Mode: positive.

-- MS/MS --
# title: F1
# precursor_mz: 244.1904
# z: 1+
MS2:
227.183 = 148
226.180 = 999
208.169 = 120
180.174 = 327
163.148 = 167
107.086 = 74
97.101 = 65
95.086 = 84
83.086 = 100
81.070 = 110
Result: C13H26NO3+; most likely C13H25NO3 as [M+H]+. No structure assigned. Elutes at 3.8 min.
Chance of each structure for C13H25NO3 [M+H]+: 13-amino-13-oxotridecanoic acid, NC(=O)CCCCCCCCCCCC(=O)O (in silico) (0.21) | other (0.79)
Assigned peaks: 81.070 = C6H9+ | 83.086 = C6H11+ | 95.086 = C7H11+ | 97.101 = C7H13+ | 107.086 = C8H11+ | 163.148 = C12H19+ | 180.174 = C12H22N+ | 208.169 = C13H22NO+ | 226.180 = C13H24NO2+

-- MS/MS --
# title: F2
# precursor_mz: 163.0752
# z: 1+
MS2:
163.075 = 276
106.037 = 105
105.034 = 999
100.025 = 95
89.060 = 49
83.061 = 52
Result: The ion is C10H11O2+. Elutes at 3.8 min.
Chance of each structure: Benzoylacetone, CC(=O)CC(=O)c1ccccc1 as [M+H]+ (0.23) | Allyl benzoate, C=CCOC(=O)c1ccccc1 as [M+H]+ (0.06) | 3-hydroxypropyl benzoate, O=C(OCCCO)c1ccccc1 as [M+H-H2O]+ (0.03) | other (0.68)
Assigned peaks: 105.034 = C7H5O+ | 163.075 = C10H11O2+ precursor

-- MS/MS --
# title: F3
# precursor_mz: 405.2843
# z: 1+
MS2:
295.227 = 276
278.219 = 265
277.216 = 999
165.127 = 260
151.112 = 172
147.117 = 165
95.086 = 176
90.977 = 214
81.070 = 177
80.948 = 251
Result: C21H41O7+; most likely C21H40O7 as [M+H]+. No structure assigned. Elutes at 3.8 min.
Assigned peaks: 81.070 = C6H9+ | 95.086 = C7H11+ | 147.117 = C11H15+ | 151.112 = C10H15O+ | 165.127 = C11H17O+ | 277.216 = C18H29O2+ | 295.227 = C18H31O3+

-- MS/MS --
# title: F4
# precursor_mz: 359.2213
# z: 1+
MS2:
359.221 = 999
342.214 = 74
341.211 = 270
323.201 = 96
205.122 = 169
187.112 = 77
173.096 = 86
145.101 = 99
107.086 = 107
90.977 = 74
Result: C22H30O4, [M+H]+: Canrenoic acid or an isomer (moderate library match). CC12CCC(=O)C=C1C=CC1C2CCC2(C)C1CCC2(O)CCC(=O)O. Elutes at 3.9 min.
Assigned peaks: 107.086 = C8H11+ | 145.101 = C11H13+ | 173.096 = C12H13O+ | 187.112 = C13H15O+ | 205.122 = C13H17O2+ | 323.201 = C22H27O2+ | 341.211 = C22H29O3+ | 359.221 = C22H31O4+ precursor

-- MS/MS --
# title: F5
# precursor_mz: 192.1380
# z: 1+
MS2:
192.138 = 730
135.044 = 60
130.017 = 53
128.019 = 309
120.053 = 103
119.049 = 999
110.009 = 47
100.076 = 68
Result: The ion is C12H18NO+. Class: Benzene and substituted derivatives. Elutes at 3.9 min.
Assigned peaks: 100.076 = C5H10NO+ | 119.049 = C8H7O+ | 192.138 = C12H18NO+ precursor

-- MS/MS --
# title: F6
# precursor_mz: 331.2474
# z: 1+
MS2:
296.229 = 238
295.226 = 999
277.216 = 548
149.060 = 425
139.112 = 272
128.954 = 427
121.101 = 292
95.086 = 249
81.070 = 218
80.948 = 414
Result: C18H35O5+; most likely C18H34O5 as [M+H]+. No structure assigned. Elutes at 4.1 min.
Assigned peaks: 81.070 = C6H9+ | 95.086 = C7H11+ | 121.101 = C9H13+ | 139.112 = C9H15O+ | 149.060 = C9H9O2+ | 277.216 = C18H29O2+ | 295.226 = C18H31O3+

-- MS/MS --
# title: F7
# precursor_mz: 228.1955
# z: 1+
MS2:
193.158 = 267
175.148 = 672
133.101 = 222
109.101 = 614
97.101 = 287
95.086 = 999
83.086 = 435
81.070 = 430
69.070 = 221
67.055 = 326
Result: The ion is C13H26NO2+. Class: Fatty Acyls. Elutes at 4.1 min.
Assigned peaks: 67.055 = C5H7+ | 69.070 = C5H9+ | 81.070 = C6H9+ | 83.086 = C6H11+ | 95.086 = C7H11+ | 97.101 = C7H13+ | 109.101 = C8H13+ | 133.101 = C10H13+ | 175.148 = C13H19+ | 193.158 = C13H21O+

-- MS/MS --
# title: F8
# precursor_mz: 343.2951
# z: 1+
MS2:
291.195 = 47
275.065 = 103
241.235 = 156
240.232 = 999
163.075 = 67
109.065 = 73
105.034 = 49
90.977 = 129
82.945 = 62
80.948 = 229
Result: The ion is C19H39N2O3+. Class: Carboxylic acids and derivatives. Elutes at 4.2 min.
Assigned peaks: 105.034 = C7H5O+ | 109.065 = C7H9O+ | 163.075 = C10H11O2+ | 240.232 = C15H30NO+

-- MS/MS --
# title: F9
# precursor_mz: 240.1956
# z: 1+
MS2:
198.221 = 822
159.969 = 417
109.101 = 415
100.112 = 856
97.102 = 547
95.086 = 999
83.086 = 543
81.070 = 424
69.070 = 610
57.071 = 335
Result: The ion is C14H26NO2+. Elutes at 4.2 min.
Assigned peaks: 57.071 = C4H9+ | 69.070 = C5H9+ | 81.070 = C6H9+ | 83.086 = C6H11+ | 95.086 = C7H11+ | 97.102 = C7H13+ | 109.101 = C8H13+

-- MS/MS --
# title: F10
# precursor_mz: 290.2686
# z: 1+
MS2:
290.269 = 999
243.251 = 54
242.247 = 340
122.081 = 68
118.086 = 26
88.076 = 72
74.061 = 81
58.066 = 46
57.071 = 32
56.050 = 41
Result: C16H36NO3+; most likely C16H35NO3 as [M+H]+. No structure assigned. Class: Organonitrogen compounds. Elutes at 4.4 min.
Chance of each structure for C16H35NO3 [M+H]+: N,N-bis(2-hydroxyethyl)dodecan-1-amine oxide, CCCCCCCCCCCC[N+]([O-])(CCO)CCO (0.49) | other (0.51)
Assigned peaks: 56.050 = C3H6N+ | 57.071 = C4H9+ | 58.066 = C3H8N+ | 74.061 = C3H8NO+ | 88.076 = C4H10NO+ | 118.086 = C5H12NO2+ | 122.081 = C4H12NO3+ | 242.247 = C15H32NO+ | 290.269 = C16H36NO3+ precursor

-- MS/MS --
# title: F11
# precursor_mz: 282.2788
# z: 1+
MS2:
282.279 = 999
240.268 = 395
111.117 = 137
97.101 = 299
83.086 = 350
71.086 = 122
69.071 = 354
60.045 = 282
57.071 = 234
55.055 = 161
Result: The ion is C18H36NO+. Elutes at 5.0 min.
Chance of each structure: N-[(E)-hexadec-2-enyl]acetamide, CCCCCCCCCCCCCC=CCNC(C)=O as [M+H]+ (0.44) | N-[(2S,3R)-3-hydroxyhexadecan-2-yl]acetamide, CCCCCCCCCCCCCC(O)C(C)NC(C)=O as [M+H-H2O]+ (0.08) | other (0.48)
Assigned peaks: 55.055 = C4H7+ | 57.071 = C4H9+ | 60.045 = C2H6NO+ | 69.071 = C5H9+ | 71.086 = C5H11+ | 83.086 = C6H11+ | 97.101 = C7H13+ | 111.117 = C8H15+ | 240.268 = C16H34N+ | 282.279 = C18H36NO+ precursor

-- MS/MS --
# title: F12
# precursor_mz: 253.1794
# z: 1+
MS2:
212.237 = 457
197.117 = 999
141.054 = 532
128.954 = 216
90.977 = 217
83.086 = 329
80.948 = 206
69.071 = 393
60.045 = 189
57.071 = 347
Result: C15H25O3+; most likely C15H24O3 as [M+H]+. No structure assigned. Elutes at 5.0 min.
Assigned peaks: 57.071 = C4H9+ | 69.071 = C5H9+ | 83.086 = C6H11+ | 141.054 = C7H9O3+ | 197.117 = C11H17O3+

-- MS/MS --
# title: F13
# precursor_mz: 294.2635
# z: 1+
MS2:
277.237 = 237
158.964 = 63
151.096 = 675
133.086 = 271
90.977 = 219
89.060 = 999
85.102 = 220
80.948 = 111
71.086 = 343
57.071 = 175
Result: C15H36NO4+; most likely C15H32O4 as [M+NH4]+. No structure assigned. Elutes at 5.0 min.
Chance of each structure for C15H32O4 [M+NH4]+: 2-[2-(2-nonoxyethoxy)ethoxy]ethanol, CCCCCCCCCOCCOCCOCCO (0.49) | 2-[2-[2-(7-methyloctoxy)ethoxy]ethoxy]ethanol, CC(C)CCCCCCOCCOCCOCCO (0.04) | 2-[2-[2-(6-methyloctoxy)ethoxy]ethoxy]ethanol, CCC(C)CCCCCOCCOCCOCCO (0.04) | other (0.43)
Assigned peaks: 57.071 = C4H9+ | 71.086 = C5H11+ | 85.102 = C6H13+ | 151.096 = C6H15O4+ | 277.237 = C15H33O4+

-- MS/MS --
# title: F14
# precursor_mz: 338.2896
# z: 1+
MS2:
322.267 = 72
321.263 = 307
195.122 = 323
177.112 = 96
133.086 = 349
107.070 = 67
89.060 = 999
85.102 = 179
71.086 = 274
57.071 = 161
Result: C17H40NO5+; most likely C17H36O5 as [M+NH4]+. No structure assigned. Class: Organooxygen compounds. Elutes at 5.0 min.
Chance of each structure for C17H36O5 [M+NH4]+: 2-[2-[2-(2-nonoxyethoxy)ethoxy]ethoxy]ethanol, CCCCCCCCCOCCOCCOCCOCCO (0.29) | 2-[2-[2-[2-(7-methyloctoxy)ethoxy]ethoxy]ethoxy]ethanol, CC(C)CCCCCCOCCOCCOCCOCCO (0.18) | 2-[2-[2-[2-(6-methyloctoxy)ethoxy]ethoxy]ethoxy]ethanol, CCC(C)CCCCCOCCOCCOCCOCCO (0.09) | other (0.44)
Assigned peaks: 57.071 = C4H9+ | 71.086 = C5H11+ | 85.102 = C6H13+ | 107.070 = C4H11O3+ | 195.122 = C8H19O5+ | 321.263 = C17H37O5+

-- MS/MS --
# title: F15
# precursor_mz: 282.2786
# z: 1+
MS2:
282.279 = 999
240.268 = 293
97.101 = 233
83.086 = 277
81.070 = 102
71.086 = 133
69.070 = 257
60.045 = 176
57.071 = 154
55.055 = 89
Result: The ion is C18H36NO+. Elutes at 5.3 min.
Chance of each structure: N-[(E)-hexadec-2-enyl]acetamide, CCCCCCCCCCCCCC=CCNC(C)=O as [M+H]+ (0.44) | N-[(2S,3R)-3-hydroxyhexadecan-2-yl]acetamide, CCCCCCCCCCCCCC(O)C(C)NC(C)=O as [M+H-H2O]+ (0.08) | other (0.48)
Assigned peaks: 55.055 = C4H7+ | 57.071 = C4H9+ | 60.045 = C2H6NO+ | 69.070 = C5H9+ | 71.086 = C5H11+ | 81.070 = C6H9+ | 83.086 = C6H11+ | 97.101 = C7H13+ | 240.268 = C16H34N+ | 282.279 = C18H36NO+ precursor

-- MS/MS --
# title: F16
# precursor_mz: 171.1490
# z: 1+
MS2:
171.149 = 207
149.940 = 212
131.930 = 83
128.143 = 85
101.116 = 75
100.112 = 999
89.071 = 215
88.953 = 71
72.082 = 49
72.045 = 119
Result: C9H19N2O+; most likely C9H18N2O as [M+H]+. No structure assigned. Elutes at 5.5 min.
Chance of each structure for C9H18N2O [M+H]+: 2-amino-N-cyclohexylpropanamide, CC(N)C(=O)NC1CCCCC1 (0.21) | other (0.79)
Assigned peaks: 72.045 = C3H6NO+ | 72.082 = C4H10N+ | 89.071 = C3H9N2O+ | 100.112 = C6H14N+ | 128.143 = C8H18N+ | 171.149 = C9H19N2O+ precursor

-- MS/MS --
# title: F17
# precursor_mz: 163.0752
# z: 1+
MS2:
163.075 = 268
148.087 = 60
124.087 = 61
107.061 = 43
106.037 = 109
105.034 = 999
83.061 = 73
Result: The ion is C10H11O2+. May be an in-source fragment. Elutes at 5.5 min.
Assigned peaks: 105.034 = C7H5O+ | 163.075 = C10H11O2+ precursor

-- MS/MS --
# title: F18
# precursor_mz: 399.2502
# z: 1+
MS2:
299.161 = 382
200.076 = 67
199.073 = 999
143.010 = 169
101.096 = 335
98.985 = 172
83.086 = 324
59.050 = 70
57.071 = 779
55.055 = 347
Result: C18H39O7P, seen as [M+H]+; assigned to Tri(butoxyethyl)phosphate, CCCCOCCOP(=O)(OCCOCCCC)OCCOCCCC. Class: Organic phosphoric acids and derivatives. Elutes at 5.5 min.
Chance of each structure for C18H39O7P [M+H]+: Tri(butoxyethyl)phosphate, CCCCOCCOP(=O)(OCCOCCCC)OCCOCCCC (0.97) | other (0.03)
Assigned peaks: 55.055 = C4H7+ | 57.071 = C4H9+ | 59.050 = C3H7O+ | 83.086 = C6H11+ | 98.985 = H4O4P+ | 101.096 = C6H13O+ | 143.010 = C2H8O5P+ | 199.073 = C6H16O5P+ | 299.161 = C12H28O6P+

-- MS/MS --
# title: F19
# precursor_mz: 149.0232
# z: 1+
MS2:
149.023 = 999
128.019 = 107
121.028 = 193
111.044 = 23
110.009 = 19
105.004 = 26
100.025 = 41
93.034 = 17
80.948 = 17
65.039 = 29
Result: The ion is C8H5O3+. Elutes at 5.7 min.
Assigned peaks: 65.039 = C5H5+ | 93.034 = C6H5O+ | 121.028 = C7H5O2+ | 149.023 = C8H5O3+ precursor

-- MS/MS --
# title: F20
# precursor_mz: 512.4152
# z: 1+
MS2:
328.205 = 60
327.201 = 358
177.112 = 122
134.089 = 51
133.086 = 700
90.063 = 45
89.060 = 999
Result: C26H58NO8+; most likely C26H54O8 as [M+NH4]+. No structure assigned. Class: Organooxygen compounds. Elutes at 5.9 min.
Chance of each structure for C26H54O8 [M+NH4]+: Dodecylheptaglycol, CCCCCCCCCCCCOCCOCCOCCOCCOCCOCCOCCO (0.30) | CCCCCCCCCCC(C)OCCOCCOCCOCCOCCOCCOCCO (in silico) (0.05) | other (0.65)
Assigned peaks: 89.060 = C4H9O2+ | 133.086 = C6H13O3+ | 177.112 = C8H17O4+ | 327.201 = C14H31O8+

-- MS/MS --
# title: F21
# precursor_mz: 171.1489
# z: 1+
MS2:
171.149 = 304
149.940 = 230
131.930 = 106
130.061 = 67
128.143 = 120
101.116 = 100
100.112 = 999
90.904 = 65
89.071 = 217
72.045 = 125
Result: C9H19N2O+; most likely C9H18N2O as [M+H]+. No structure assigned. Elutes at 5.9 min.
Chance of each structure for C9H18N2O [M+H]+: 2-amino-N-cyclohexylpropanamide, CC(N)C(=O)NC1CCCCC1 (0.21) | other (0.79)
Assigned peaks: 72.045 = C3H6NO+ | 89.071 = C3H9N2O+ | 100.112 = C6H14N+ | 128.143 = C8H18N+ | 171.149 = C9H19N2O+ precursor

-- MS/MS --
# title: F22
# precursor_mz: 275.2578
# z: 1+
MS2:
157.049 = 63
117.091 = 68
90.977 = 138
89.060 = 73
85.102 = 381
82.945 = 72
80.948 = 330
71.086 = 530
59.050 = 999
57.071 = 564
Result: C16H35O3+; most likely C16H34O3 as [M+H]+. No structure assigned. Class: Organooxygen compounds. Elutes at 6.1 min.
Chance of each structure for C16H34O3 [M+H]+: 1-(1-decoxypropan-2-yloxy)propan-2-ol, CCCCCCCCCCOCC(C)OCC(C)O (0.36) | 2-(2-dodecoxyethoxy)ethanol, CCCCCCCCCCCCOCCOCCO (0.08) | 2-(2-decoxypropoxy)propan-1-ol, CCCCCCCCCCOC(C)COC(C)CO (0.04) | other (0.52)
Assigned peaks: 57.071 = C4H9+ | 59.050 = C3H7O+ | 71.086 = C5H11+ | 85.102 = C6H13+ | 117.091 = C6H13O2+

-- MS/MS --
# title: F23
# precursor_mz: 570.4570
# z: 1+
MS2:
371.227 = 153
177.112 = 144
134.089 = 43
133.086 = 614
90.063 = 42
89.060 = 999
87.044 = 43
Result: C29H64NO9+; most likely C29H60O9 as [M+NH4]+. No structure assigned. Class: Organooxygen compounds. Elutes at 6.1 min.
Chance of each structure for C29H60O9 [M+NH4]+: CCCCCCCCCCCC(C)OCCOCCOCCOCCOCCOCCOCCOCCO (0.26) | CCCCCCCCCCCCCOCCOCCOCCOCCOCCOCCOCCOCCO (0.14) | CCCCCCCCCCC(CC)OCCOCCOCCOCCOCCOCCOCCOCCO (in silico) (0.04) | CCCCCCC(CCCCCC)OCCOCCOCCOCCOCCOCCOCCOCCO (in silico) (0.03) | other (0.53)
Assigned peaks: 87.044 = C4H7O2+ | 89.060 = C4H9O2+ | 133.086 = C6H13O3+ | 177.112 = C8H17O4+ | 371.227 = C16H35O9+

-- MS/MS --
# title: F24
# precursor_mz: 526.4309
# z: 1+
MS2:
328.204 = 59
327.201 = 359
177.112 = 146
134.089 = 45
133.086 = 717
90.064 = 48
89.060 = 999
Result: C27H60NO8+; most likely C27H56O8 as [M+NH4]+. No structure assigned. Class: Organooxygen compounds. Elutes at 6.2 min.
Chance of each structure for C27H56O8 [M+NH4]+: CCCCCCCCCCCCCOCCOCCOCCOCCOCCOCCOCCO (0.19) | CCCCCCCCCCCC(C)OCCOCCOCCOCCOCCOCCOCCO (in silico) (0.10) | other (0.71)
Assigned peaks: 327.201 = C14H31O8+

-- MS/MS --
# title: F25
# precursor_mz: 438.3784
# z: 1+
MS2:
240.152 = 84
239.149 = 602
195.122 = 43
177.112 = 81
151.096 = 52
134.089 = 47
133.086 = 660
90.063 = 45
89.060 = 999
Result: C23H52NO6+; most likely C23H48O6 as [M+NH4]+. No structure assigned. Class: Organooxygen compounds. Elutes at 6.2 min.
Chance of each structure for C23H48O6 [M+NH4]+: 2-[2-[2-[2-(2-tridecoxyethoxy)ethoxy]ethoxy]ethoxy]ethanol, CCCCCCCCCCCCCOCCOCCOCCOCCOCCO (0.13) | CCCCCCCCCCCC(C)OCCOCCOCCOCCOCCO (in silico) (0.08) | CCCCCCCC(CCCCC)OCCOCCOCCOCCOCCO (0.03) | other (0.76)
Assigned peaks: 151.096 = C6H15O4+ | 195.122 = C8H19O5+ | 239.149 = C10H23O6+

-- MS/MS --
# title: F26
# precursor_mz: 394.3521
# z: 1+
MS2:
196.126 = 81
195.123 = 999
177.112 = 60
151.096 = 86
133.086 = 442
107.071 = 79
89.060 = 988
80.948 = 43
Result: C21H48NO5+; most likely C21H44O5 as [M+NH4]+. No structure assigned. Class: Organooxygen compounds. Elutes at 6.2 min.
Chance of each structure for C21H44O5 [M+NH4]+: 2-[2-[2-(2-tridecoxyethoxy)ethoxy]ethoxy]ethanol, CCCCCCCCCCCCCOCCOCCOCCOCCO (0.13) | 2-[2-[2-(2-tridecan-7-yloxyethoxy)ethoxy]ethoxy]ethanol, CCCCCCC(CCCCCC)OCCOCCOCCOCCO (0.06) | CCCCCCCCCCCC(C)OCCOCCOCCOCCO (in silico) (0.04) | other (0.77)
Assigned peaks: 107.071 = C4H11O3+ | 151.096 = C6H15O4+ | 195.123 = C8H19O5+

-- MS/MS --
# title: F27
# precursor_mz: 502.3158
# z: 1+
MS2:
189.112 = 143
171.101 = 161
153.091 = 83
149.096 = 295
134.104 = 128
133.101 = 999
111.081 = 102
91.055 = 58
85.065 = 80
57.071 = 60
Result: Level 3: C29H40O6 | [M+NH4]+ | c1(C2OC(CCC)C3OC(c4ccc(CCC)cc4)OC(C(O)CO)C3O2)ccc(CCC)cc1 or isomer. Class: Benzenoids / Benzene and substituted derivatives. Elutes at 6.2 min.
Assigned peaks: 85.065 = C5H9O+ | 91.055 = C7H7+ | 133.101 = C10H13+ | 149.096 = C10H13O+ | 153.091 = C9H13O2+ | 171.101 = C9H15O3+ | 189.112 = C9H17O4+

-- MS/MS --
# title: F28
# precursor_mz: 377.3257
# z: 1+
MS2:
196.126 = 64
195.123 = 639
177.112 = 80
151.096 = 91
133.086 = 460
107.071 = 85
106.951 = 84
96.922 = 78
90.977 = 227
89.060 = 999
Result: C21H45O5+; most likely C21H44O5 as [M+H]+. No structure assigned. Class: Organooxygen compounds. Elutes at 6.2 min.
Chance of each structure for C21H44O5 [M+H]+: 2-[2-[2-(2-tridecoxyethoxy)ethoxy]ethoxy]ethanol, CCCCCCCCCCCCCOCCOCCOCCOCCO (0.46) | 2-[2-[2-[2-(11-methyldodecoxy)ethoxy]ethoxy]ethoxy]ethanol, CC(C)CCCCCCCCCCOCCOCCOCCOCCO (0.03) | other (0.51)
Assigned peaks: 107.071 = C4H11O3+ | 151.096 = C6H15O4+ | 195.123 = C8H19O5+

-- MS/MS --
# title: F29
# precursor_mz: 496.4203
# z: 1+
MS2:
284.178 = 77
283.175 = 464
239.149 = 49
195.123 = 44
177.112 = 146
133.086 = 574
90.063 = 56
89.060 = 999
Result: C26H58NO7+; most likely C26H54O7 as [M+NH4]+. No structure assigned. Elutes at 6.5 min.
Chance of each structure for C26H54O7 [M+NH4]+: 3,6,9,12,15,18-Hexaoxadotriacontan-1-ol, CCCCCCCCCCCCCCOCCOCCOCCOCCOCCOCCO (0.30) | CCCCCCCCCCCCC(C)OCCOCCOCCOCCOCCOCCO (in silico) (0.07) | other (0.63)
Assigned peaks: 195.123 = C8H19O5+ | 239.149 = C10H23O6+ | 283.175 = C12H27O7+

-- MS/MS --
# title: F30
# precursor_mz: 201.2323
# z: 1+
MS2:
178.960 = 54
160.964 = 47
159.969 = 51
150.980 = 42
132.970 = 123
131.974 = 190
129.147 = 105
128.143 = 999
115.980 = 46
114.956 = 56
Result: C12H29N2+; most likely C12H28N2 as [M+H]+. No structure assigned. Class: Organonitrogen compounds. Elutes at 7.1 min.
Chance of each structure for C12H28N2 [M+H]+: N,N,N',N'-tetraethylbutane-1,4-diamine, CCN(CC)CCCCN(CC)CC (0.34) | other (0.66)
Assigned peaks: 128.143 = C8H18N+

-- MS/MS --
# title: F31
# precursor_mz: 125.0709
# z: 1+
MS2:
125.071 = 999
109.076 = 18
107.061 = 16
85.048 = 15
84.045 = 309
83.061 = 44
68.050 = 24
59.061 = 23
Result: The ion is C6H9N2O+. Elutes at 7.2 min.
Assigned peaks: 59.061 = C2H7N2+ | 68.050 = C4H6N+ | 83.061 = C4H7N2+ | 84.045 = C4H6NO+ | 107.061 = C6H7N2+ | 125.071 = C6H9N2O+ precursor

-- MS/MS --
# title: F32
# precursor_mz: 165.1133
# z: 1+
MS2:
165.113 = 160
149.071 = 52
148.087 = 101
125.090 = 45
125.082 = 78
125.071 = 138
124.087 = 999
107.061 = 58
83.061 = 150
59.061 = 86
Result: The ion is C8H13N4+. Elutes at 7.2 min.
Assigned peaks: 59.061 = C2H7N2+ | 83.061 = C4H7N2+ | 107.061 = C6H7N2+ | 124.087 = C6H10N3+ | 125.082 = C5H9N4+ | 148.087 = C8H10N3+ | 165.113 = C8H13N4+ precursor

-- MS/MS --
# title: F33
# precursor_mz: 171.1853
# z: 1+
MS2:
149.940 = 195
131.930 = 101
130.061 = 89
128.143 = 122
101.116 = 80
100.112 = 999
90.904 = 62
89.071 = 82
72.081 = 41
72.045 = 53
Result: C10H23N2+; most likely C10H22N2 as [M+H]+. No structure assigned. Elutes at 7.3 min.
Assigned peaks: 72.081 = C4H10N+ | 100.112 = C6H14N+ | 128.143 = C8H18N+

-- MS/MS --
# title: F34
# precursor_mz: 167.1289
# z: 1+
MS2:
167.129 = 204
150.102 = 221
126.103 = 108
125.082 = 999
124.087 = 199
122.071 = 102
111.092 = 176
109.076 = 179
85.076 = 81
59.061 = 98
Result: C8H15N4+; most likely C8H14N4 as [M+H]+. No structure assigned. Elutes at 7.4 min.
Assigned peaks: 59.061 = C2H7N2+ | 85.076 = C4H9N2+ | 109.076 = C6H9N2+ | 111.092 = C6H11N2+ | 122.071 = C6H8N3+ | 124.087 = C6H10N3+ | 125.082 = C5H9N4+ | 126.103 = C6H12N3+ | 150.102 = C8H12N3+ | 167.129 = C8H15N4+ precursor

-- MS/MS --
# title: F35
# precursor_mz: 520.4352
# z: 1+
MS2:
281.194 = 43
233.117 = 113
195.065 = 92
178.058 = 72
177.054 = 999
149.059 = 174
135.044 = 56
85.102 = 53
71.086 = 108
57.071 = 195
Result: C32H58NO4+; most likely C32H54O4 as [M+NH4]+. No structure assigned. Elutes at 7.5 min.
Assigned peaks: 57.071 = C4H9+ | 71.086 = C5H11+ | 85.102 = C6H13+ | 135.044 = C8H7O2+ | 149.059 = C9H9O2+ | 177.054 = C10H9O3+ | 195.065 = C10H11O4+ | 233.117 = C14H17O3+

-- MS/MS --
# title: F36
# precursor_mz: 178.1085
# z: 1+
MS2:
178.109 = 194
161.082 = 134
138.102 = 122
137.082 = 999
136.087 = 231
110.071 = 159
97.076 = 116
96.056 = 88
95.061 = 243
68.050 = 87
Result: The ion is C8H12N5+. Elutes at 7.6 min.
Assigned peaks: 68.050 = C4H6N+ | 95.061 = C5H7N2+ | 96.056 = C4H6N3+ | 97.076 = C5H9N2+ | 110.071 = C5H8N3+ | 136.087 = C7H10N3+ | 137.082 = C6H9N4+ | 138.102 = C7H12N3+ | 161.082 = C8H9N4+ | 178.109 = C8H12N5+ precursor

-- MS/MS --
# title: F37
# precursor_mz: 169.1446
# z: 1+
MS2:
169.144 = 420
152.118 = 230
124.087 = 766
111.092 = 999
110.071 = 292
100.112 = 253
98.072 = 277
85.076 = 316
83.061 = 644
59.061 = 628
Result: The ion is C8H17N4+. Elutes at 7.6 min.
Assigned peaks: 59.061 = C2H7N2+ | 83.061 = C4H7N2+ | 85.076 = C4H9N2+ | 98.072 = C4H8N3+ | 100.112 = C6H14N+ | 110.071 = C5H8N3+ | 111.092 = C6H11N2+ | 124.087 = C6H10N3+ | 152.118 = C8H14N3+ | 169.144 = C8H17N4+ precursor

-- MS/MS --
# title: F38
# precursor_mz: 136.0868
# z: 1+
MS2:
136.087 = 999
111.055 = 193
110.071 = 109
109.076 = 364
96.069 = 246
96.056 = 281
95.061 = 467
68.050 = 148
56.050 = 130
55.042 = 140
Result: The ion is C7H10N3+. Elutes at 7.7 min.
Assigned peaks: 56.050 = C3H6N+ | 68.050 = C4H6N+ | 95.061 = C5H7N2+ | 96.056 = C4H6N3+ | 109.076 = C6H9N2+ | 110.071 = C5H8N3+ | 136.087 = C7H10N3+ precursor

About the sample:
Sample origin: Homo sapiens
Mass spectrometer: Q Exactive
Study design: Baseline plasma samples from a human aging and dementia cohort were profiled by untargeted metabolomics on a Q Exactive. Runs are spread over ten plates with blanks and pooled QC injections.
Run details: material: blood plasma
Title: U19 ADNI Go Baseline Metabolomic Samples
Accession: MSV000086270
